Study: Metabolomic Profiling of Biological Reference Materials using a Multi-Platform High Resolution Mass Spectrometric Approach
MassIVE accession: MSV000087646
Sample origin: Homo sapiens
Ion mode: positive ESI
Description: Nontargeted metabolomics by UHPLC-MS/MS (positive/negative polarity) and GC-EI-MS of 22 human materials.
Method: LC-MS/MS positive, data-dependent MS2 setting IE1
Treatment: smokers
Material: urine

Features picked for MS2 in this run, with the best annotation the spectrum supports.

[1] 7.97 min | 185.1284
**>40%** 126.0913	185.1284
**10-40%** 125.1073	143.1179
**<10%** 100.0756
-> Fragments: 143.1179 C7H15N2O+, 126.0913 C7H12NO+, 125.1073 C7H13N2+, 100.0756 C5H10NO+. Composition C9H17N2O2+; not identified further. Class: Pyrrolidines. (p = 1.00)

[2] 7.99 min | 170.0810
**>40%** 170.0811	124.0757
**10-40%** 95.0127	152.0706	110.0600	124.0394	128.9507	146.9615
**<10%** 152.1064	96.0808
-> Assigned ions: 124.0757 C7H10NO+, 95.0127 C5H3O2+. Composition C8H12NO3+; not identified further. (p = 0.97)

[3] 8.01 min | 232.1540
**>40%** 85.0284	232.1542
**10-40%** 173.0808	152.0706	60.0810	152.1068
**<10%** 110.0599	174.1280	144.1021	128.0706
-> acylcarnitine; CAR 4:0; C11H21NO4; [M+H]+.

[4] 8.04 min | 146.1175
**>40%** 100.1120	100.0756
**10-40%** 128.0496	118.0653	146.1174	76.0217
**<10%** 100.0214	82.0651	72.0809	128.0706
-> Peaks explained: 100.1120 C6H14N+, 100.0756 C5H10NO+, 82.0651 C5H8N+. Composition C7H16NO2+; not identified further. Class: Carboxylic acids and derivatives. (p = 1.00)

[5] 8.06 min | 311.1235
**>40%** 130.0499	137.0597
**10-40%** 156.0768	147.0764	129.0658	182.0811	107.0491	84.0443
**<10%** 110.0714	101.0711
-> Main product ions: 137.0597 C8H9O2+, 130.0499 C5H8NO3+. C14H19N2O6+; most likely C14H18N2O6 as [M+H]+. No structure assigned. Class: Carboxylic acids and derivatives. (p = 0.99).
Possible structures for C14H18N2O6 [M+H]+ (probability): COc1cc(CC(=O)NC(CCC(N)=O)C(=O)O)ccc1O (in silico): 14% | not listed: 86%

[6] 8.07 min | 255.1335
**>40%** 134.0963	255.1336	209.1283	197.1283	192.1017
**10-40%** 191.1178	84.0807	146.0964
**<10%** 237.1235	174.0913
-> Fragment formulas: 209.1283 C11H17N2O2+, 197.1283 C10H17N2O2+, 192.1017 C11H14NO2+, 134.0963 C9H12N+. C12H19N2O4+; most likely C12H18N2O4 as [M+H]+. No structure assigned. (p = 0.99).
Possible structures for C12H18N2O4 [M+H]+ (probability): pyrraline, NC(CCCCn1c(C=O)ccc1CO)C(=O)O: 9% | NC(CCCCn1cccc1C(=O)CO)C(=O)O (in silico): 5% | not listed: 86%

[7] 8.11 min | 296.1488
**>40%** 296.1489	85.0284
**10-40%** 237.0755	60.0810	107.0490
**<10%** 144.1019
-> Assigned ions: 237.0755 C12H13O5+, 85.0284 C4H5O2+. Composition C15H22NO5+; not identified further. Class: Fatty Acyls. (p = 1.00)

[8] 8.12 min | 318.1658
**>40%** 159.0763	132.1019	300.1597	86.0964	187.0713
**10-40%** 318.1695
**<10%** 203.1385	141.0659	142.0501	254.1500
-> Assigned ions: 159.0763 C6H11N2O3+, 132.1019 C6H14NO2+. C13H24N3O6+; most likely C13H23N3O6 as [M+H]+. No structure assigned. Class: Polypeptides. (p = 0.97).
Possible structures for C13H23N3O6 [M+H]+ (probability): Asp-Ala-Leu, CC(C)CC(NC(=O)C(C)NC(=O)C(N)CC(=O)O)C(=O)O: 18% | Asp-Ala-Ile, CCC(C)C(NC(=O)C(C)NC(=O)C(N)CC(=O)O)C(=O)O: 11% | not listed: 71%

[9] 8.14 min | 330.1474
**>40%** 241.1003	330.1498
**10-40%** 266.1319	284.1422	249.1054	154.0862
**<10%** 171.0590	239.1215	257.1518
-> Peaks explained: 266.1319 C13H20N3OS+, 241.1003 C11H17N2O2S+. Composition C14H24N3O4S+; not identified further. (p = 0.97)

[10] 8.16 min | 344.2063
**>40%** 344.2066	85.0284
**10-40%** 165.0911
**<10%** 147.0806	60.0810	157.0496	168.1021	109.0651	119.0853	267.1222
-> Fragments: 165.0911 C10H13O2+, 85.0284 C4H5O2+. Lipid: CAR 10:2;O2 (C17H29NO6, [M+H]+). Only the carbons, unsaturation and extra oxygens of the chain are known.

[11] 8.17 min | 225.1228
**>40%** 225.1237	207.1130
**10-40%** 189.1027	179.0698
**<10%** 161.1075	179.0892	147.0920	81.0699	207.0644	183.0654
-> Peaks explained: 207.1130 C11H15N2O2+, 189.1027 C11H13N2O+, 179.0698 C10H11O3+, 161.1075 C10H13N2+. Composition C11H17N2O3+; not identified further. (p = 1.00)

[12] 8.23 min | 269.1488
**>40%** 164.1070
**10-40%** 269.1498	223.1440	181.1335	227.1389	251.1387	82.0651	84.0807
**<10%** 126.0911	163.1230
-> Fragment formulas: 227.1389 C11H19N2O3+, 223.1440 C12H19N2O2+, 181.1335 C10H17N2O+, 164.1070 C10H14NO+. C13H21N2O4+; most likely C13H20N2O4 as [M+H]+. No structure assigned. Class: Carboxylic acids and derivatives. (p = 0.96).
Possible structures for C13H20N2O4 [M+H]+ (probability): C#CCCC(=O)NCCCCC(NC(C)=O)C(=O)O (in silico): 13% | CC(=O)NC(CCCCNCc1ccco1)C(=O)O: 13% | not listed: 74%

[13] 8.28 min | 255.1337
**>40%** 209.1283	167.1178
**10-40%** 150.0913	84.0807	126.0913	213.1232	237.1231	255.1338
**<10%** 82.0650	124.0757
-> Fragment formulas: 209.1283 C11H17N2O2+, 167.1178 C9H15N2O+, 150.0913 C9H12NO+, 84.0807 C5H10N+. C12H19N2O4+; most likely C12H18N2O4 as [M+H]+. No structure assigned. Class: Carboxylic acids and derivatives. (p = 0.82).
Possible structures for C12H18N2O4 [M+H]+ (probability): 2-acetamido-6-(5-oxo-2H-pyrrol-1-yl)hexanoic acid, CC(=O)NC(CCCCN1CC=CC1=O)C(=O)O: 43% | Pyridosine, Cc1cc(=O)c(O)cn1CCCCC(N)C(=O)O: 7% | CC#CC(=O)NCCCCC(NC(C)=O)C(=O)O (in silico): 4% | not listed: 46%

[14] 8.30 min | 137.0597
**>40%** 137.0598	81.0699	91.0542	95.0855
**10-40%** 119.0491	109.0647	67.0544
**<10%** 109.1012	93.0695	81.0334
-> Peaks explained: 119.0491 C8H7O+, 91.0542 C7H7+, 81.0699 C6H9+. Composition C8H9O2+; not identified further. (p = 1.00).
Possible structures for C8H8O2 [M+H]+ (probability): 3-ethylcyclohexa-3,5-diene-1,2-dione, CCC1=CC=CC(=O)C1=O: 10% | 4-ethylcyclohexa-3,5-diene-1,2-dione, CCC1=CC(=O)C(=O)C=C1: 6% | CC(O)=C1C=CC=CC1=O: 4% | 2-hydroxy-3-methylcyclohepta-2,4,6-trien-1-one, Cc1ccccc(=O)c1O: 4% | not listed: 76%

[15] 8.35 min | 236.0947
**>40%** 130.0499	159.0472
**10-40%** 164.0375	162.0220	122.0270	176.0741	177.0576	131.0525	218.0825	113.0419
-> Fragment formulas: 164.0375 C5H10NO3S+, 159.0472 C7H11O2S+, 130.0499 C5H8NO3+. C9H18NO4S+; most likely C9H17NO4S as [M+H]+. No structure assigned. Class: Carboxylic acids and derivatives. (p = 0.96).
Possible structures for C9H17NO4S [M+H]+ (probability): 2-acetamido-3-(4-hydroxybutan-2-ylsulfanyl)propanoic acid, CC(=O)NC(CSC(C)CCO)C(=O)O: 12% | CC(=O)NC(CSCC(C)CO)C(=O)O: 5% | not listed: 83%

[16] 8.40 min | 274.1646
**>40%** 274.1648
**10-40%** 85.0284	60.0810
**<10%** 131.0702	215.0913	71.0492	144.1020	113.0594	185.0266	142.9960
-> Level 3: CAR 6:1;O | C13H23NO5 | [M+H]+.

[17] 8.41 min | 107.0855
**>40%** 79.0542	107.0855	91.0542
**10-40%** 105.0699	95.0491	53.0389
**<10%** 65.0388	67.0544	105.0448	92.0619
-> Fragments: 91.0542 C7H7+, 79.0542 C6H7+, 67.0544 C5H7+, 65.0388 C5H5+, 53.0389 C4H5+. Composition C8H11+; not identified further. May be an in-source fragment. (p = 1.00)

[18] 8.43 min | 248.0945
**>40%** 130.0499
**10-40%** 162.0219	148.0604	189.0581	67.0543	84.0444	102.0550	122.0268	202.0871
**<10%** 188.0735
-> Fragment formulas: 189.0581 C8H13O3S+, 162.0219 C5H8NO3S+, 148.0604 C5H10NO4+, 130.0499 C5H8NO3+, 84.0444 C4H6NO+, 67.0543 C5H7+. C10H18NO4S+; most likely C10H17NO4S as [M+H]+. No structure assigned. Class: Carboxylic acids and derivatives. (p = 0.97).
Possible structures for C10H17NO4S [M+H]+ (probability): 2-acetamido-3-(2-hydroxycyclopentyl)sulfanylpropanoic acid, CC(=O)NC(CSC1CCCC1O)C(=O)O: 39% | not listed: 61%

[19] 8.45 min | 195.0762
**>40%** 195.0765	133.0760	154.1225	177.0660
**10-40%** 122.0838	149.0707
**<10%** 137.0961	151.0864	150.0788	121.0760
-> Fragment formulas: 177.0660 C9H9N2O2+, 133.0760 C8H9N2+. Composition C9H11N2O3+; not identified further. (p = 0.99)

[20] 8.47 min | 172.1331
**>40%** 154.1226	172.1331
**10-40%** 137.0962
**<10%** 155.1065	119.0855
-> Peaks explained: 154.1226 C9H16NO+, 137.0962 C9H13O+. [M+H]+, C9H17NO2, NCC1(CC(=O)O)CCCCC1, gabapentin [level 2]. Compound class: Carboxylic acids and derivatives.

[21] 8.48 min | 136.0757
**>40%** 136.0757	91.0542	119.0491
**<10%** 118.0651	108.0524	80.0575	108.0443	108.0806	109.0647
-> Composition C8H10NO+; not identified further. (p = 1.00)

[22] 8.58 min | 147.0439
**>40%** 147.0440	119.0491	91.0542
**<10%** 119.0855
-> Peaks explained: 119.0491 C8H7O+, 91.0542 C7H7+. Composition C9H7O2+; not identified further. (p = 1.00)

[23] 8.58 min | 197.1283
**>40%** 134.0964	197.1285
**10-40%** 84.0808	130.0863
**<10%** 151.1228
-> Fragments: 134.0964 C9H12N+, 130.0863 C6H12NO2+, 84.0808 C5H10N+. Composition C10H17N2O2+; not identified further. Class: Carboxylic acids and derivatives. (p = 1.00)

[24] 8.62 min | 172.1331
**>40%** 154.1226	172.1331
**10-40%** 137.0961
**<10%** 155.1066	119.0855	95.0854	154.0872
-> Peaks explained: 155.1066 C9H15O2+, 154.1226 C9H16NO+, 137.0961 C9H13O+, 119.0855 C9H11+, 95.0854 C7H11+. Putatively gabapentin (C9H17NO2, [M+H]+): NCC1(CC(=O)O)CCCCC1. Class: Organic acids and derivatives > Carboxylic acids and derivatives.

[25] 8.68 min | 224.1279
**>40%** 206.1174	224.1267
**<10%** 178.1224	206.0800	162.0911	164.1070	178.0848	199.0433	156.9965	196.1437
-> Fragment formulas: 206.1174 C12H16NO2+, 178.1224 C11H16NO+, 162.0911 C10H12NO+. Composition C12H18NO3+; not identified further. (p = 1.00)

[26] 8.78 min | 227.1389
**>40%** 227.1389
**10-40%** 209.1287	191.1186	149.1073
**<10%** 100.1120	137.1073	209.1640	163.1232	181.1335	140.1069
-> Assigned ions: 209.1287 C11H17N2O2+, 191.1186 C11H15N2O+, 149.1073 C9H13N2+. C11H19N2O3+; most likely C11H18N2O3 as [M+H]+. No structure assigned. Class: Diazines. (p = 0.95)

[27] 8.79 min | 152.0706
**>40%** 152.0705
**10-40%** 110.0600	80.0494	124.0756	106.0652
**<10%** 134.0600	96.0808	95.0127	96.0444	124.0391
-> Fragment formulas: 124.0756 C7H10NO+, 110.0600 C6H8NO+, 106.0652 C7H8N+, 80.0494 C5H6N+. Composition C8H10NO2+; not identified further. (p = 1.00)

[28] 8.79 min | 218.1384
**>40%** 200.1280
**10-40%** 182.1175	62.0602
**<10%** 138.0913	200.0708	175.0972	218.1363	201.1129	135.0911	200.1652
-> Assigned ions: 200.1280 C10H18NO3+, 182.1175 C10H16NO2+, 138.0913 C8H12NO+, 62.0602 C2H8NO+. Composition C10H20NO4+; not identified further. (p = 1.00)

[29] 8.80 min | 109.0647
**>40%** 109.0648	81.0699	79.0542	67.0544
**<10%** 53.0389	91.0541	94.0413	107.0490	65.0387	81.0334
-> Assigned ions: 81.0699 C6H9+, 79.0542 C6H7+, 67.0544 C5H7+, 53.0389 C4H5+. C7H9O+; most likely C7H8O as [M+H]+. No structure assigned. (p = 0.98)

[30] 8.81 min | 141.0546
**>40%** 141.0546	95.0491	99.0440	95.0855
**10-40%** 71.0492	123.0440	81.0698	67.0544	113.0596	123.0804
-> Composition C7H9O3+; not identified further. (p = 0.99)

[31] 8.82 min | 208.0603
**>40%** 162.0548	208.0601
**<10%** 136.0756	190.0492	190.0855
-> Main product ions: 190.0492 C10H8NO3+, 162.0548 C9H8NO2+, 136.0756 C8H10NO+. C10H10NO4+; most likely C10H9NO4 as [M+H]+. No structure assigned. (p = 0.89)

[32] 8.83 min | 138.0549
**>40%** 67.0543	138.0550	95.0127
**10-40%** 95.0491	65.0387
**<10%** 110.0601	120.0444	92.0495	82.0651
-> Fragments: 95.0491 C6H7O+, 95.0127 C5H3O2+, 67.0543 C5H7+. Composition C7H8NO2+; not identified further. (p = 1.00)

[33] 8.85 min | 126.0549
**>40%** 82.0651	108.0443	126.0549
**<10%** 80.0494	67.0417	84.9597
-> Fragments: 108.0443 C6H6NO+, 82.0651 C5H8N+, 80.0494 C5H6N+. C6H8NO2+; most likely C6H7NO2 as [M+H]+. No structure assigned. (p = 0.99).
Possible structures for C6H7NO2 [M+H]+ (probability): 1,4-dihydropyridine-3-carboxylic acid, O=C(O)C1=CNC=CC1: 8% | 3-methyl-1H-pyrrole-2-carboxylic Acid, Cc1cc[nH]c1C(=O)O: 5% | not listed: 87%

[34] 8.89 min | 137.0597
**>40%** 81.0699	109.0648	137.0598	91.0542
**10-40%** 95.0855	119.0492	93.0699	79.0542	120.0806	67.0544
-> Level 4: C8H9O2+.

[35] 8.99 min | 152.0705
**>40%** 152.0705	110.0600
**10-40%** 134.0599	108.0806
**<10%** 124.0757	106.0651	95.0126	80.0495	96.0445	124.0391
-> Fragment formulas: 134.0599 C8H8NO+, 110.0600 C6H8NO+. Composition C8H10NO2+; not identified further. (p = 1.00)

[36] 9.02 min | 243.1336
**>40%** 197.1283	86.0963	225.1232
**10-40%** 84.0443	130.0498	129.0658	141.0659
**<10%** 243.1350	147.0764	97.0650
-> C11H19N2O4+; most likely C11H18N2O4 as [M+H]+. No structure assigned. Class: Carboxylic acids and derivatives. (p = 0.83).
Possible structures for C11H18N2O4 [M+H]+ (probability): 3-(5-butan-2-yl-3,6-dioxopiperazin-2-yl)propanoic acid, CCC(C)C1NC(=O)C(CCC(=O)O)NC1=O: 6% | PyroglutamylIsoleucine, CCC(C)C(NC(=O)C1CCC(=O)N1)C(=O)O: 6% | Pyroglutamylleucine, CC(C)CC(NC(=O)C1CCC(=O)N1)C(=O)O: 5% | not listed: 83%

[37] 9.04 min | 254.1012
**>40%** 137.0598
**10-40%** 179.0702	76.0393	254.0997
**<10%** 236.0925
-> Fragments: 236.0925 C12H14NO4+, 179.0702 C10H11O3+, 137.0598 C8H9O2+, 76.0393 C2H6NO2+. C12H16NO5+; most likely C12H15NO5 as [M+H]+. No structure assigned. Class: Carboxylic acids and derivatives. (p = 0.97).
Possible structures for C12H15NO5 [M+H]+ (probability): 2-[3-(4-hydroxy-3-methoxyphenyl)propanoylamino]acetic acid, COc1cc(CCC(=O)NCC(=O)O)ccc1O (in silico): 15% | not listed: 85%

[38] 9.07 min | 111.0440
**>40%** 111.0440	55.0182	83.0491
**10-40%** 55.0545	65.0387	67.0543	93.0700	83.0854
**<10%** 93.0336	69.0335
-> Tentative composition C6H7O2+. May be an in-source fragment. (p = 0.89)
